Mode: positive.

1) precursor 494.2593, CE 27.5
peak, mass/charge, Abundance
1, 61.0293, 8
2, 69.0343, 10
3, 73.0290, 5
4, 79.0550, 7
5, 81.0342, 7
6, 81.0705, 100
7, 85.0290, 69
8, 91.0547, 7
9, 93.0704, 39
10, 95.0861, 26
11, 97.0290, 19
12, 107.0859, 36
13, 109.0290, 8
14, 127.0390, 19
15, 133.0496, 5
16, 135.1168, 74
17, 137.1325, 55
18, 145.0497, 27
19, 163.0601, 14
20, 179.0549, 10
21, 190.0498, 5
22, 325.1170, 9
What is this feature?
C22H40NO11+; most likely C22H36O11 as [M+NH4]+. No structure assigned. (p = 0.98).
Peak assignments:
- 61.0293 C2H5O2+
- 69.0343 C4H5O+
- 73.0290 C3H5O2+
- 79.0550 C6H7+
- 81.0342 C5H5O+
- 81.0705 C6H9+
- 85.0290 C4H5O2+
- 91.0547 C7H7+
- 93.0704 C7H9+
- 95.0861 C7H11+
- 97.0290 C5H5O2+
- 107.0859 C8H11+
- 109.0290 C6H5O2+
- 127.0390 C6H7O3+
- 133.0496 C5H9O4+
- 135.1168 C10H15+
- 137.1325 C10H17+
- 145.0497 C6H9O4+
- 163.0601 C6H11O5+
- 179.0549 C6H11O6+
- 190.0498 C10H8NO3+

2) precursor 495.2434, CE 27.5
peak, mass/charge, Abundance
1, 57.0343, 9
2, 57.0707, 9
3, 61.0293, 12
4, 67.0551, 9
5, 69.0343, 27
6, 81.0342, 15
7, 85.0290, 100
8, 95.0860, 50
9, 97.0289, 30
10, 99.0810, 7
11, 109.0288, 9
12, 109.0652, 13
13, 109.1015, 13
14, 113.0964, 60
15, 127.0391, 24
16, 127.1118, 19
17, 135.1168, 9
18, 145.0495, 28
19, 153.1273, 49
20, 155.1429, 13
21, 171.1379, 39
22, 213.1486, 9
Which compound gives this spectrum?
Composition C22H39O12+; not identified further. (p = 0.97).
Peak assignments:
- 57.0343 C3H5O+
- 57.0707 C4H9+
- 61.0293 C2H5O2+
- 67.0551 C5H7+
- 69.0343 C4H5O+
- 81.0342 C5H5O+
- 85.0290 C4H5O2+
- 95.0860 C7H11+
- 97.0289 C5H5O2+
- 99.0810 C6H11O+
- 109.0288 C6H5O2+
- 109.0652 C7H9O+
- 109.1015 C8H13+
- 113.0964 C7H13O+
- 127.0391 C6H7O3+
- 127.1118 C8H15O+
- 135.1168 C10H15+
- 145.0495 C6H9O4+
- 153.1273 C10H17O+
- 155.1429 C10H19O+
- 171.1379 C10H19O2+
- 213.1486 C12H21O3+

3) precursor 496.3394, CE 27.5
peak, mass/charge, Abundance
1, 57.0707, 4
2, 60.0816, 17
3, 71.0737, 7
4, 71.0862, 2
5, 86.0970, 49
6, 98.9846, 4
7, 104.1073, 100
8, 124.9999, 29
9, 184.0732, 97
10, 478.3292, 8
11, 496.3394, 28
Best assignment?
Fragments are those of a lysophosphatidylcholine. Mass fits LPC 16:0, C24H50NO7P, as [M+H]+.
Peak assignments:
- 60.0816 C3H10N+
- 86.0970 C5H12N+
- 98.9846 H4O4P+
- 104.1073 C5H14NO+
- 124.9999 C2H6O4P+
- 184.0732 C5H15NO4P+
- 478.3292 C24H49NO6P+ loss of H2O
- 496.3394 precursor

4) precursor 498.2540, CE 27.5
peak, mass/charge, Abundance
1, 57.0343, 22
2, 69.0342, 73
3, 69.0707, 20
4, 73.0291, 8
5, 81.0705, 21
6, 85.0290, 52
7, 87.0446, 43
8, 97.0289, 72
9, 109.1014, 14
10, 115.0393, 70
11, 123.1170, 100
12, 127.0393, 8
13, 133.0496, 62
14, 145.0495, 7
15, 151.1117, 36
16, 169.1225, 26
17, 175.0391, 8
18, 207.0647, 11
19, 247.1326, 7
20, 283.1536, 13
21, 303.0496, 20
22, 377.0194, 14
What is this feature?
C21H40NO12+; most likely C21H36O12 as [M+NH4]+. No structure assigned. (p = 0.95).
Peak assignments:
- 57.0343 C3H5O+
- 69.0342 C4H5O+
- 69.0707 C5H9+
- 73.0291 C3H5O2+
- 81.0705 C6H9+
- 85.0290 C4H5O2+
- 87.0446 C4H7O2+
- 97.0289 C5H5O2+
- 109.1014 C8H13+
- 115.0393 C5H7O3+
- 123.1170 C9H15+
- 127.0393 C6H7O3+
- 133.0496 C5H9O4+
- 145.0495 C6H9O4+
- 151.1117 C10H15O+
- 169.1225 C10H17O2+
- 175.0391 C10H7O3+
- 207.0647 C11H11O4+
- 247.1326 C15H19O3+

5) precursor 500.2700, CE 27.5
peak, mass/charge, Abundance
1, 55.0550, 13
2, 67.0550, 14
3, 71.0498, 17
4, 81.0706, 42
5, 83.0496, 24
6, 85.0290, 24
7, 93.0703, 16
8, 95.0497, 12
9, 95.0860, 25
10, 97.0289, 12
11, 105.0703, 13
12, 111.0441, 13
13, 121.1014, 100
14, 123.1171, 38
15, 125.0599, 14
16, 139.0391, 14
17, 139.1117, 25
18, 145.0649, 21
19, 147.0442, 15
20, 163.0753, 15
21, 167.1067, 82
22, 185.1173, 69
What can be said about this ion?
C21H42NO12+; most likely C21H38O12 as [M+NH4]+. No structure assigned. (p = 0.93).
Peak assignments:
- 55.0550 C4H7+
- 67.0550 C5H7+
- 71.0498 C4H7O+
- 81.0706 C6H9+
- 83.0496 C5H7O+
- 85.0290 C4H5O2+
- 93.0703 C7H9+
- 95.0497 C6H7O+
- 95.0860 C7H11+
- 97.0289 C5H5O2+
- 105.0703 C8H9+
- 111.0441 C6H7O2+
- 121.1014 C9H13+
- 123.1171 C9H15+
- 125.0599 C7H9O2+
- 139.0391 C7H7O3+
- 139.1117 C9H15O+
- 145.0649 C10H9O+
- 147.0442 C9H7O2+
- 163.0753 C10H11O2+
- 167.1067 C10H15O2+
- 185.1173 C10H17O3+

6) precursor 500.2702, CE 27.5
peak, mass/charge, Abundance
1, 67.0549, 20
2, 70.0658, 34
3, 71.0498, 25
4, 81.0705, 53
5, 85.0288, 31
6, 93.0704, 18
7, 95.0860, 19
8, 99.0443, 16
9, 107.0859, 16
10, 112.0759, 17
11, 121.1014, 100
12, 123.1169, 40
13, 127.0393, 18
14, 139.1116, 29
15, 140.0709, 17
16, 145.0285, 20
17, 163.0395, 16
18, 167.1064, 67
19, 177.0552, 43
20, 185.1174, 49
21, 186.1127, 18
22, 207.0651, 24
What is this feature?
Composition C21H42NO12+; not identified further. (p = 0.95).
Peak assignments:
- 67.0549 C5H7+
- 71.0498 C4H7O+
- 81.0705 C6H9+
- 85.0288 C4H5O2+
- 93.0704 C7H9+
- 95.0860 C7H11+
- 99.0443 C5H7O2+
- 107.0859 C8H11+
- 121.1014 C9H13+
- 123.1169 C9H15+
- 127.0393 C6H7O3+
- 139.1116 C9H15O+
- 145.0285 C9H5O2+
- 163.0395 C9H7O3+
- 167.1064 C10H15O2+
- 177.0552 C10H9O3+
- 185.1174 C10H17O3+
- 186.1127 C9H16NO3+
- 207.0651 C11H11O4+

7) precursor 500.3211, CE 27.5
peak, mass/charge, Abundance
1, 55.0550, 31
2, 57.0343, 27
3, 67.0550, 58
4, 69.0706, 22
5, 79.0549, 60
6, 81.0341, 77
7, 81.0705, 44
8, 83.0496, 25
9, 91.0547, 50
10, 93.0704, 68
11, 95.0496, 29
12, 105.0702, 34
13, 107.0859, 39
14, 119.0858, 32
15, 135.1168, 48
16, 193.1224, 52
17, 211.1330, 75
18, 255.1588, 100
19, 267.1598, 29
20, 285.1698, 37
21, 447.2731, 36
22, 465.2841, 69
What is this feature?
C26H46NO8+; most likely C26H42O8 as [M+NH4]+. No structure assigned. (p = 0.99).
Peak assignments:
- 55.0550 C4H7+
- 57.0343 C3H5O+
- 67.0550 C5H7+
- 69.0706 C5H9+
- 79.0549 C6H7+
- 81.0341 C5H5O+
- 81.0705 C6H9+
- 83.0496 C5H7O+
- 91.0547 C7H7+
- 93.0704 C7H9+
- 95.0496 C6H7O+
- 105.0702 C8H9+
- 107.0859 C8H11+
- 119.0858 C9H11+
- 135.1168 C10H15+
- 193.1224 C12H17O2+
- 211.1330 C12H19O3+
- 255.1588 C14H23O4+
- 267.1598 C15H23O4+
- 285.1698 C15H25O5+
- 465.2841 C26H41O7+ loss of H2O + NH3

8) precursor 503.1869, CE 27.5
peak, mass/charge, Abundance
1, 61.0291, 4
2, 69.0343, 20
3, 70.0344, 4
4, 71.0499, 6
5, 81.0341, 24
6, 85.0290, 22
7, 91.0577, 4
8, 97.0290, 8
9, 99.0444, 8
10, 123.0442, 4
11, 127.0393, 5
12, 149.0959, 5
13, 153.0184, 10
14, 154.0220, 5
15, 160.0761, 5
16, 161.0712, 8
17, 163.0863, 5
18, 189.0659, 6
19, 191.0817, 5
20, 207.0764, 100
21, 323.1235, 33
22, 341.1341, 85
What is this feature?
C21H31N2O12+; most likely C21H30N2O12 as [M+H]+. No structure assigned. (p = 0.90).
Peak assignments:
- 69.0343 C4H5O+
- 71.0499 C4H7O+
- 81.0341 C5H5O+
- 85.0290 C4H5O2+
- 97.0290 C5H5O2+
- 99.0444 C5H7O2+
- 123.0442 C7H7O2+
- 127.0393 C6H7O3+
- 149.0959 C10H13O+
- 153.0184 C7H5O4+
- 160.0761 C10H10NO+
- 161.0712 C9H9N2O+
- 163.0863 C9H11N2O+
- 189.0659 C10H9N2O2+
- 191.0817 C10H11N2O2+
- 207.0764 C10H11N2O3+
- 323.1235 C15H19N2O6+ loss of C6H12O6
- 341.1341 C15H21N2O7+ loss of C6H10O5

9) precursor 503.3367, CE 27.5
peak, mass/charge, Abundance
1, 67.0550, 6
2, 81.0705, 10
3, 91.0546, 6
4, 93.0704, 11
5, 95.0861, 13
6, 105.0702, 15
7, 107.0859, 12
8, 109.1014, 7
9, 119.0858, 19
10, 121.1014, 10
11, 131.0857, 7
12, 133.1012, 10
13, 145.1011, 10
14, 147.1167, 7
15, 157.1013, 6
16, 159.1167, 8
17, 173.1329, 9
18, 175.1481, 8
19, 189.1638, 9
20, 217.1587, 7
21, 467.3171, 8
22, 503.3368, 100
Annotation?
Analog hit: Enoxolone | CC1(C(=O)O)CCC2(C)CCC3(C)C(=C2C1)CC(=O)C1C2(C)CCC(O)C(C)(C)C2CCC13C | [M+H]+ | delta +31.9898 | +O2. Ion C30H47O6+, neutral C30H46O6. Most simply two more oxygens, position undetermined. Treat the relationship as a lead only.
Peak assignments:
- 67.0550 C5H7+
- 81.0705 C6H9+
- 91.0546 C7H7+
- 93.0704 C7H9+
- 95.0861 C7H11+
- 105.0702 C8H9+
- 107.0859 C8H11+
- 109.1014 C8H13+
- 119.0858 C9H11+
- 121.1014 C9H13+
- 131.0857 C10H11+
- 133.1012 C10H13+
- 145.1011 C11H13+
- 147.1167 C11H15+
- 157.1013 C12H13+
- 159.1167 C12H15+
- 173.1329 C13H17+
- 175.1481 C13H19+
- 189.1638 C14H21+
- 217.1587 C15H21O+
- 503.3368 precursor

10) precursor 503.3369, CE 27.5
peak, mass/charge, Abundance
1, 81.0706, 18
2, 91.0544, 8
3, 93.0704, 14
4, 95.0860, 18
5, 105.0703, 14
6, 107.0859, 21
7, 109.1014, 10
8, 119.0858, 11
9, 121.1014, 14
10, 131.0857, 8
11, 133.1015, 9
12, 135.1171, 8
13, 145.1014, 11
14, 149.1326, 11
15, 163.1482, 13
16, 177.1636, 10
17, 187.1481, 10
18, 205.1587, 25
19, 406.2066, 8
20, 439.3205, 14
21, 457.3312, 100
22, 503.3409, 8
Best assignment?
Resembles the [M+H-H2O]+ spectrum of Asiatic Acid (CC1CCC2(C(=O)O)CCC3(C)C(=CCC4C5(C)CC(O)C(O)C(C)(CO)C5CCC43C)C2C1C, m/z 471.3469); the precursor differs by +O2. Ion formula C30H47O6+. The scaffold is a hypothesis.
Peak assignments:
- 81.0706 C6H9+
- 91.0544 C7H7+
- 93.0704 C7H9+
- 95.0860 C7H11+
- 105.0703 C8H9+
- 107.0859 C8H11+
- 109.1014 C8H13+
- 119.0858 C9H11+
- 121.1014 C9H13+
- 131.0857 C10H11+
- 133.1015 C10H13+
- 135.1171 C10H15+
- 145.1014 C11H13+
- 149.1326 C11H17+
- 163.1482 C12H19+
- 177.1636 C13H21+
- 187.1481 C14H19+
- 205.1587 C14H21O+
- 439.3205 C29H43O3+ loss of CH2O2 + H2O
- 457.3312 C29H45O4+ loss of CH2O2
- 503.3409 precursor

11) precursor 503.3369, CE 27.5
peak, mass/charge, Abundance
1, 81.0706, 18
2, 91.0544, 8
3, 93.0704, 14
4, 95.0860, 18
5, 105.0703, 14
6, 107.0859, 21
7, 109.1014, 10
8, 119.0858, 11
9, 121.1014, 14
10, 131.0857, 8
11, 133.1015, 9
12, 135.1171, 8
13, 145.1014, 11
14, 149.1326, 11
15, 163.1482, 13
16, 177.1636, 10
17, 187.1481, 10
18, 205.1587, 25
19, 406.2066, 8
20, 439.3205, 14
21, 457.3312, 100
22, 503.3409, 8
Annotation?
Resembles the [M+H-H2O]+ spectrum of Asiatic Acid (CC1CCC2(C(=O)O)CCC3(C)C(=CCC4C5(C)CC(O)C(O)C(C)(CO)C5CCC43C)C2C1C, m/z 471.3469); the precursor differs by +O2. That gives C30H47O6+. The formula is firmer than the structure.
Peak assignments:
- 81.0706 C6H9+
- 91.0544 C7H7+
- 93.0704 C7H9+
- 95.0860 C7H11+
- 105.0703 C8H9+
- 107.0859 C8H11+
- 109.1014 C8H13+
- 119.0858 C9H11+
- 121.1014 C9H13+
- 131.0857 C10H11+
- 133.1015 C10H13+
- 135.1171 C10H15+
- 145.1014 C11H13+
- 149.1326 C11H17+
- 163.1482 C12H19+
- 177.1636 C13H21+
- 187.1481 C14H19+
- 205.1587 C14H21O+
- 439.3205 C29H43O3+ loss of CH2O2 + H2O
- 457.3312 C29H45O4+ loss of CH2O2
- 503.3409 precursor

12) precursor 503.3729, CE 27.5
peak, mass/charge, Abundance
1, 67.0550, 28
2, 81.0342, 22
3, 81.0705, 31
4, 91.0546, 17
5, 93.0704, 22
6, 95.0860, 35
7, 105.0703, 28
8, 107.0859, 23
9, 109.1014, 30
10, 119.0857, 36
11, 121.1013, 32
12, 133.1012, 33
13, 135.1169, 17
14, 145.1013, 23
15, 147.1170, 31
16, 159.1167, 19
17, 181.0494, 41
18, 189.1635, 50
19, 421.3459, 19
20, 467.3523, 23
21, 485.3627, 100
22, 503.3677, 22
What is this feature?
Level 3: related to the [M+H-H2O]+ ion of Panaxatriol, CC1(C)CCCC(C)(C2CCC3(C)C2C(O)CC2C4(C)CCC(O)C(C)(C)C4C(O)CC23C)O1, with +CO2 (+43.9898 Da). That gives C31H51O5+. Treat the relationship as a lead only.
Peak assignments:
- 67.0550 C5H7+
- 81.0705 C6H9+
- 91.0546 C7H7+
- 93.0704 C7H9+
- 95.0860 C7H11+
- 105.0703 C8H9+
- 107.0859 C8H11+
- 109.1014 C8H13+
- 119.0857 C9H11+
- 121.1013 C9H13+
- 133.1012 C10H13+
- 135.1169 C10H15+
- 145.1013 C11H13+
- 147.1170 C11H15+
- 159.1167 C12H15+
- 189.1635 C14H21+
- 467.3523 C31H47O3+ loss of 2 H2O
- 485.3627 C31H49O4+ loss of H2O
- 503.3677 precursor

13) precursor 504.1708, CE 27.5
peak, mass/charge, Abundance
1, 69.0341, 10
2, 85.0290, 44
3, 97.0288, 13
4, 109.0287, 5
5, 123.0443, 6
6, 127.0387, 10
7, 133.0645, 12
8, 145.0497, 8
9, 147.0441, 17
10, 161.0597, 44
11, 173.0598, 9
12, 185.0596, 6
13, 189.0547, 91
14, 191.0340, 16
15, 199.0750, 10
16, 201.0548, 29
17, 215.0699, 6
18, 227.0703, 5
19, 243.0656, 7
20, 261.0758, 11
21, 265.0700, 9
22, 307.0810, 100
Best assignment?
C21H30NO13+; most likely C21H26O13 as [M+NH4]+. No structure assigned. (p = 0.96).
Peak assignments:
- 69.0341 C4H5O+
- 85.0290 C4H5O2+
- 97.0288 C5H5O2+
- 109.0287 C6H5O2+
- 123.0443 C7H7O2+
- 127.0387 C6H7O3+
- 133.0645 C9H9O+
- 145.0497 C6H9O4+
- 147.0441 C9H7O2+
- 161.0597 C10H9O2+
- 173.0598 C11H9O2+
- 185.0596 C12H9O2+
- 189.0547 C11H9O3+
- 191.0340 C10H7O4+
- 199.0750 C13H11O2+
- 201.0548 C12H9O3+
- 215.0699 C13H11O3+
- 227.0703 C14H11O3+
- 243.0656 C14H11O4+
- 261.0758 C14H13O5+
- 265.0700 C13H13O6+
- 307.0810 C15H15O7+ loss of C6H15NO6

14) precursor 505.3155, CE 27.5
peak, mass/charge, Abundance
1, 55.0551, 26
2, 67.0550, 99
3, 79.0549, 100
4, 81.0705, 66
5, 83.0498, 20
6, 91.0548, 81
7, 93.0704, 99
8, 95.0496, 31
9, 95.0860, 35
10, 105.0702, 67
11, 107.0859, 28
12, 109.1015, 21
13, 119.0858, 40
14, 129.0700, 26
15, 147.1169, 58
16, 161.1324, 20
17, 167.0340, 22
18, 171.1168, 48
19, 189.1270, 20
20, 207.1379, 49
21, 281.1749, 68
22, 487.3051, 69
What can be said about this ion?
Composition C29H45O7+; not identified further. (p = 0.97).
Peak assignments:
- 55.0551 C4H7+
- 67.0550 C5H7+
- 79.0549 C6H7+
- 81.0705 C6H9+
- 83.0498 C5H7O+
- 91.0548 C7H7+
- 93.0704 C7H9+
- 95.0496 C6H7O+
- 95.0860 C7H11+
- 105.0702 C8H9+
- 107.0859 C8H11+
- 109.1015 C8H13+
- 119.0858 C9H11+
- 129.0700 C10H9+
- 147.1169 C11H15+
- 161.1324 C12H17+
- 167.0340 C8H7O4+
- 171.1168 C13H15+
- 189.1270 C13H17O+
- 207.1379 C13H19O2+
- 281.1749 C16H25O4+
- 487.3051 C29H43O6+ loss of H2O

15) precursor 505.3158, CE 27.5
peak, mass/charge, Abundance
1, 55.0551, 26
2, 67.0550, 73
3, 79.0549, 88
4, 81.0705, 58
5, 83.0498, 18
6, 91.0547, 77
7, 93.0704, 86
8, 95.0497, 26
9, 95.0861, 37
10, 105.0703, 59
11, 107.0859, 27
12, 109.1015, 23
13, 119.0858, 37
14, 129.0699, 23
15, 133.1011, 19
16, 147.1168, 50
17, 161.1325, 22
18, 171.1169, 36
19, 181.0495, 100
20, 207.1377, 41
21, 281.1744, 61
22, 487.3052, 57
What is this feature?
Composition C29H45O7+; not identified further. (p = 0.97).
Peak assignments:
- 55.0551 C4H7+
- 67.0550 C5H7+
- 79.0549 C6H7+
- 81.0705 C6H9+
- 83.0498 C5H7O+
- 91.0547 C7H7+
- 93.0704 C7H9+
- 95.0497 C6H7O+
- 95.0861 C7H11+
- 105.0703 C8H9+
- 107.0859 C8H11+
- 109.1015 C8H13+
- 119.0858 C9H11+
- 129.0699 C10H9+
- 133.1011 C10H13+
- 147.1168 C11H15+
- 161.1325 C12H17+
- 171.1169 C13H15+
- 181.0495 C9H9O4+
- 207.1377 C13H19O2+
- 281.1744 C16H25O4+
- 487.3052 C29H43O6+ loss of H2O

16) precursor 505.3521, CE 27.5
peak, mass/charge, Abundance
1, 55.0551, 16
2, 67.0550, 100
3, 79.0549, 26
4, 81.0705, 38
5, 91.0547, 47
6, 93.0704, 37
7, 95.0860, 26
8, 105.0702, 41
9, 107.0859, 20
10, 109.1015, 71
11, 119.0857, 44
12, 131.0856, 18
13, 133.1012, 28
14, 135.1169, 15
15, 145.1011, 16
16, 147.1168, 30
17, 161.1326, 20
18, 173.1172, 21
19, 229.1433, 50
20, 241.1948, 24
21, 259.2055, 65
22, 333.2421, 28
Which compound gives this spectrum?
Composition C30H49O6+; not identified further. (p = 0.99).
Peak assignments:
- 55.0551 C4H7+
- 67.0550 C5H7+
- 79.0549 C6H7+
- 81.0705 C6H9+
- 91.0547 C7H7+
- 93.0704 C7H9+
- 95.0860 C7H11+
- 105.0702 C8H9+
- 107.0859 C8H11+
- 109.1015 C8H13+
- 119.0857 C9H11+
- 131.0856 C10H11+
- 133.1012 C10H13+
- 135.1169 C10H15+
- 145.1011 C11H13+
- 147.1168 C11H15+
- 161.1326 C12H17+
- 173.1172 C9H17O3+
- 229.1433 C12H21O4+
- 241.1948 C18H25+
- 259.2055 C18H27O+
- 333.2421 C21H33O3+ loss of C9H16O3

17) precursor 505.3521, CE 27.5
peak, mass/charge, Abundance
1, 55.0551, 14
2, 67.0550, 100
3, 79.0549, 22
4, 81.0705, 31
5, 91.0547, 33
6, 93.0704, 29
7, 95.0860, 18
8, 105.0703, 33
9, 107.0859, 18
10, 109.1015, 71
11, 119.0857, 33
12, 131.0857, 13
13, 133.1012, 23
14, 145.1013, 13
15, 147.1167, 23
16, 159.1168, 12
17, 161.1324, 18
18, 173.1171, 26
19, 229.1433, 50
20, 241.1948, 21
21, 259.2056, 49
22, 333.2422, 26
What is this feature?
Composition C30H49O6+; not identified further. (p = 0.99).
Peak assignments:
- 55.0551 C4H7+
- 67.0550 C5H7+
- 79.0549 C6H7+
- 81.0705 C6H9+
- 91.0547 C7H7+
- 93.0704 C7H9+
- 95.0860 C7H11+
- 105.0703 C8H9+
- 107.0859 C8H11+
- 109.1015 C8H13+
- 119.0857 C9H11+
- 131.0857 C10H11+
- 133.1012 C10H13+
- 145.1013 C11H13+
- 147.1167 C11H15+
- 159.1168 C12H15+
- 161.1324 C12H17+
- 173.1171 C9H17O3+
- 229.1433 C12H21O4+
- 241.1948 C18H25+
- 259.2056 C18H27O+
- 333.2422 C21H33O3+ loss of C9H16O3

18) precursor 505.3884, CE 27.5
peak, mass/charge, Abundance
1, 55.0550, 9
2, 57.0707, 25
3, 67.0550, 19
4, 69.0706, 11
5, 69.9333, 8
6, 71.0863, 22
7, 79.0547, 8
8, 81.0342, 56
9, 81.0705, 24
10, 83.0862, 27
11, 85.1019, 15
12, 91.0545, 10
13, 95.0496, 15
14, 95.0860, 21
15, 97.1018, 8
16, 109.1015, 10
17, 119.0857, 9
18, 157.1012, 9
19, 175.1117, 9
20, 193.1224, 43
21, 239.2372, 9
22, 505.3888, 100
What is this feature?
Composition C31H53O5+; not identified further. (p = 0.97).
Peak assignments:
- 55.0550 C4H7+
- 57.0707 C4H9+
- 67.0550 C5H7+
- 69.0706 C5H9+
- 71.0863 C5H11+
- 79.0547 C6H7+
- 81.0342 C5H5O+
- 81.0705 C6H9+
- 83.0862 C6H11+
- 85.1019 C6H13+
- 91.0545 C7H7+
- 95.0496 C6H7O+
- 95.0860 C7H11+
- 97.1018 C7H13+
- 109.1015 C8H13+
- 119.0857 C9H11+
- 157.1012 C12H13+
- 175.1117 C12H15O+
- 193.1224 C12H17O2+
- 239.2372 C16H31O+
- 505.3888 precursor

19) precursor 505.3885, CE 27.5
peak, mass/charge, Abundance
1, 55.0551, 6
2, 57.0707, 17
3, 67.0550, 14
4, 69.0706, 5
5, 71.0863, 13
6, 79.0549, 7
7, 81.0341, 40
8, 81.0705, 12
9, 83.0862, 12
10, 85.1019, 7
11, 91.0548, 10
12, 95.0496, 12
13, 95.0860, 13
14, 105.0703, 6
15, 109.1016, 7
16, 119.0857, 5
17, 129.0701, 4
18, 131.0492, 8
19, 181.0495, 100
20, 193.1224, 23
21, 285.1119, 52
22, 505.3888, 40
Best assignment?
Composition C31H53O5+; not identified further. (p = 0.97).
Peak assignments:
- 55.0551 C4H7+
- 57.0707 C4H9+
- 67.0550 C5H7+
- 69.0706 C5H9+
- 71.0863 C5H11+
- 79.0549 C6H7+
- 81.0341 C5H5O+
- 81.0705 C6H9+
- 83.0862 C6H11+
- 85.1019 C6H13+
- 91.0548 C7H7+
- 95.0496 C6H7O+
- 95.0860 C7H11+
- 105.0703 C8H9+
- 109.1016 C8H13+
- 119.0857 C9H11+
- 129.0701 C10H9+
- 131.0492 C9H7O+
- 181.0495 C9H9O4+
- 193.1224 C12H17O2+
- 505.3888 precursor

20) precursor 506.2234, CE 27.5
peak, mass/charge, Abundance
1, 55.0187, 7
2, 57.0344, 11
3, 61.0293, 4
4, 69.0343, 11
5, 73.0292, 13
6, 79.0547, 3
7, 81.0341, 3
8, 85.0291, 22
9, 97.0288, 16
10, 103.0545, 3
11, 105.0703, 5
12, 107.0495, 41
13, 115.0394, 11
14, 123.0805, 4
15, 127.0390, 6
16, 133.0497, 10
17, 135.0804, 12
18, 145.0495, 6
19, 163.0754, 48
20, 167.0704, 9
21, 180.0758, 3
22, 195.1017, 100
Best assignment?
C22H36NO12+; most likely C22H32O12 as [M+NH4]+. No structure assigned. Class: Organooxygen compounds. (p = 0.98).
Candidates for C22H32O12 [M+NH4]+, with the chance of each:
- 12% C=CCc1cc(OC)c(OC2OC(COC3OCC(O)C(O)C3O)C(O)C(O)C2O)c(OC)c1 (in silico)
- 88% something else
Peak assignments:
- 55.0187 C3H3O+
- 57.0344 C3H5O+
- 69.0343 C4H5O+
- 73.0292 C3H5O2+
- 85.0291 C4H5O2+
- 97.0288 C5H5O2+
- 105.0703 C8H9+
- 107.0495 C7H7O+
- 115.0394 C5H7O3+
- 123.0805 C8H11O+
- 127.0390 C6H7O3+
- 133.0497 C5H9O4+
- 135.0804 C9H11O+
- 145.0495 C6H9O4+
- 163.0754 C10H11O2+
- 167.0704 C9H11O3+
- 195.1017 C11H15O3+

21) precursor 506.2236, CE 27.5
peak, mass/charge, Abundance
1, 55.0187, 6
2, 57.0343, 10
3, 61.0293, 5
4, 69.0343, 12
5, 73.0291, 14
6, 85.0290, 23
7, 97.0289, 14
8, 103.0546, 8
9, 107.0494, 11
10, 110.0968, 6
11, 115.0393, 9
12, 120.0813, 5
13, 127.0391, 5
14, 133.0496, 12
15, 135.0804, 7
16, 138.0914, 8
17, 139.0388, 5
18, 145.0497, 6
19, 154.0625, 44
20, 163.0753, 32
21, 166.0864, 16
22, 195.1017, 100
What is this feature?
C22H36NO12+; most likely C22H32O12 as [M+NH4]+. No structure assigned. Class: Organooxygen compounds. (p = 0.96).
Candidates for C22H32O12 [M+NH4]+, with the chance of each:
- 12% C=CCc1cc(OC)c(OC2OC(COC3OCC(O)C(O)C3O)C(O)C(O)C2O)c(OC)c1 (in silico)
- 88% something else
Peak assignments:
- 55.0187 C3H3O+
- 57.0343 C3H5O+
- 61.0293 C2H5O2+
- 69.0343 C4H5O+
- 73.0291 C3H5O2+
- 85.0290 C4H5O2+
- 97.0289 C5H5O2+
- 103.0546 C8H7+
- 107.0494 C7H7O+
- 115.0393 C5H7O3+
- 127.0391 C6H7O3+
- 133.0496 C5H9O4+
- 135.0804 C9H11O+
- 139.0388 C7H7O3+
- 145.0497 C6H9O4+
- 154.0625 C8H10O3+•
- 163.0753 C10H11O2+
- 166.0864 C9H12NO2+
- 195.1017 C11H15O3+

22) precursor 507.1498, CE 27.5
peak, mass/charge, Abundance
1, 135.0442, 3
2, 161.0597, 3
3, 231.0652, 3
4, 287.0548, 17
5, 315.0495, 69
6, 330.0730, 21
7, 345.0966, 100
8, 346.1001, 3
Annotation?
C24H27O12+; most likely C24H26O12 as [M+H]+. No structure assigned. (p = 0.99).
Peak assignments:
- 287.0548 C15H11O6+
- 315.0495 C16H11O7+ loss of C8H16O5
- 330.0730 C17H14O7+•
- 345.0966 C18H17O7+ loss of C6H10O5

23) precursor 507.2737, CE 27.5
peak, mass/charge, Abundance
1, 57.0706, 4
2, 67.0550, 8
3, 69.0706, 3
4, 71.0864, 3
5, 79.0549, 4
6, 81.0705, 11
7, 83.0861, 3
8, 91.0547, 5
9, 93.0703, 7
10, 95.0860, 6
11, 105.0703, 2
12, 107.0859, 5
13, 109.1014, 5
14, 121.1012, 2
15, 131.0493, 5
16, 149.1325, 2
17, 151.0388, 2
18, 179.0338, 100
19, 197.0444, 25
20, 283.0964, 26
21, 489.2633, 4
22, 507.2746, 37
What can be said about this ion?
Ion formula probably C31H39O6+. (p = 0.85).
Peak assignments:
- 57.0706 C4H9+
- 67.0550 C5H7+
- 79.0549 C6H7+
- 81.0705 C6H9+
- 91.0547 C7H7+
- 93.0703 C7H9+
- 95.0860 C7H11+
- 107.0859 C8H11+
- 109.1014 C8H13+
- 131.0493 C9H7O+
- 179.0338 C9H7O4+
- 197.0444 C9H9O5+
- 283.0964 C17H15O4+
- 507.2746 precursor

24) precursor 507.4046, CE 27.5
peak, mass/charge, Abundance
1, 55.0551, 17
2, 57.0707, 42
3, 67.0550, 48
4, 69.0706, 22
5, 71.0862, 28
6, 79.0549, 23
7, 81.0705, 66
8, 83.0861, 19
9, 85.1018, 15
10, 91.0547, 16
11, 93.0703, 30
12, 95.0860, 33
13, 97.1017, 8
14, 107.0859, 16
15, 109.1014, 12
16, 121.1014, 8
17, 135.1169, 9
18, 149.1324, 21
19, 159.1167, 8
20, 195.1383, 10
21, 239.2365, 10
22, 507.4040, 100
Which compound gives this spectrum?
Ion formula probably C31H55O5+.
Peak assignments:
- 55.0551 C4H7+
- 57.0707 C4H9+
- 67.0550 C5H7+
- 69.0706 C5H9+
- 71.0862 C5H11+
- 79.0549 C6H7+
- 81.0705 C6H9+
- 83.0861 C6H11+
- 85.1018 C6H13+
- 91.0547 C7H7+
- 93.0703 C7H9+
- 95.0860 C7H11+
- 97.1017 C7H13+
- 107.0859 C8H11+
- 109.1014 C8H13+
- 121.1014 C9H13+
- 135.1169 C10H15+
- 149.1324 C11H17+
- 159.1167 C12H15+
- 195.1383 C12H19O2+
- 239.2365 C16H31O+
- 507.4040 precursor

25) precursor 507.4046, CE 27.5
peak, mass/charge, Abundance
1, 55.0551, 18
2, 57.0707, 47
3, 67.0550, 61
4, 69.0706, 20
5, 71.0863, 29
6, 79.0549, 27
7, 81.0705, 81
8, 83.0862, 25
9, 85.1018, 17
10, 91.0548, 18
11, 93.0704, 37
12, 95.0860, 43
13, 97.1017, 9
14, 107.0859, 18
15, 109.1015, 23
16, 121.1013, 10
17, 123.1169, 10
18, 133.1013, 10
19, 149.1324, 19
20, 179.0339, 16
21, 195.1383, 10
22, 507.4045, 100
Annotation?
Ion formula probably C31H55O5+.
Peak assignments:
- 55.0551 C4H7+
- 57.0707 C4H9+
- 67.0550 C5H7+
- 69.0706 C5H9+
- 71.0863 C5H11+
- 79.0549 C6H7+
- 81.0705 C6H9+
- 83.0862 C6H11+
- 85.1018 C6H13+
- 91.0548 C7H7+
- 93.0704 C7H9+
- 95.0860 C7H11+
- 97.1017 C7H13+
- 107.0859 C8H11+
- 109.1015 C8H13+
- 121.1013 C9H13+
- 123.1169 C9H15+
- 133.1013 C10H13+
- 149.1324 C11H17+
- 179.0339 C9H7O4+
- 195.1383 C12H19O2+
- 507.4045 precursor

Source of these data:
Source given for the study: Carya illinoinensis
Mass spectrometer: Q Exactive
Study: Reference metabolome of Carya illinoinensis, several tissues, redundant spectra removed
